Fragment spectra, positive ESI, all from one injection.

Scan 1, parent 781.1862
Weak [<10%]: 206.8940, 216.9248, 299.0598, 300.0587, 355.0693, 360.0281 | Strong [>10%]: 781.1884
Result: Unknown. RT = 615 s

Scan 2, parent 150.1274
Strong [>10%]: 96.0813 [C6H10N+ (C4H6 lost)], 98.0848, 106.0657 [C7H8N+ (C3H8 lost)], 107.0730 [C7H9N+•], 111.0925, 122.0960 [C8H12N+ (C2H4 lost)], 123.1011, 150.1278 [C10H16N+ precursor]
Result: The ion is C10H16N+. RT = 727 s

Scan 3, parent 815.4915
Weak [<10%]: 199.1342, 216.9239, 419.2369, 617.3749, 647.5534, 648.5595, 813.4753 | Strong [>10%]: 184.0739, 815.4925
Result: No annotation. RT = 598 s

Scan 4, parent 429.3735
Weak [<10%]: 90.9760, 137.0957 [C9H13O+], 158.9646, 164.1135, 175.1111, 177.1291, 189.1296, 190.0992, 201.1275 [C14H17O+], 219.1384 [C14H19O2+], 233.1545 [C15H21O2+], 247.1697 [C16H23O2+], 427.2412, 427.3027 | Strong [>10%]: 149.0962 [C10H13O+], 163.1116 [C11H15O+], 165.0922 [C10H13O2+], 166.0949, 177.0902, 191.1076 [C12H15O2+], 205.1217, 429.3712 [C29H49O2+ precursor]
Result: The ion is C29H49O2+. Likely class: Prenol lipids. RT = 609 s.
Candidates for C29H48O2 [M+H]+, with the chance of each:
Cc1c(C)c2c(c(C)c1O)CCC(C)(C=CCC(C)CCCC(C)CCCC(C)C)O2: 26%
other: 74%

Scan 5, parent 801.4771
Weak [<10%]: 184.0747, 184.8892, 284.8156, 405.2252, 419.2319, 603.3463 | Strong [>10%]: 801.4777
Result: No confident match or formula. RT = 588 s

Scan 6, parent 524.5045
Weak [<10%]: 90.9755, 218.9219, 226.9552, 236.2361, 242.2465, 250.2525, 253.2738, 278.2832, 283.2872, 522.5982 | Strong [>10%]: 252.2708, 264.2691 [C18H34N+], 265.2723, 282.2802 [C18H36NO+]
Result: ceramide; Cer 18:1;O2/15:0; C33H65NO3; [M+H]+. RT = 641 s

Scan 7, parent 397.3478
Weak [<10%]: 83.0867 [C6H11+], 95.0852 [C7H11+], 107.0877, 110.0681, 119.0856 [C9H11+], 121.1022 [C9H13+], 123.1170 [C9H15+], 131.0838, 135.1147, 137.1330 [C10H17+], 149.1328 [C11H17+], 159.1187, 226.9515 | Strong [>10%]: 90.9768, 97.0658 [C6H9O+], 109.0653 [C7H9O+], 123.0801 [C8H11O+], 133.1007 [C10H13+], 158.9646, 177.1287 [C12H17O+], 184.8896, 397.3459 [C28H45O+ precursor]
Result: Likely formula C28H44O ([M+H]+, ion C28H45O+). RT = 634 s.
Candidates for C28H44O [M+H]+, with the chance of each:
Ergosta-4,24(28)-dien-3-one, C=C(CCC(C)C1CCC2C3CCC4=CC(=O)CCC4(C)C3CCC12C)C(C)C: 30%
CCC(C=CCC1CCC2C3CCC4=CC(=O)CCC4(C)C3CCC12C)C(C)C: 4%
other: 66%

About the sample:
Source: Kyphosus
Mass spectrometer: maXis
Extract: 50% MeOH/H2O
Method: polar C18, ESI positive, DDA, maXis HD
Material: gut digesta
Gut section: midgut
Study: Fishgut Samples from Kona June 2019
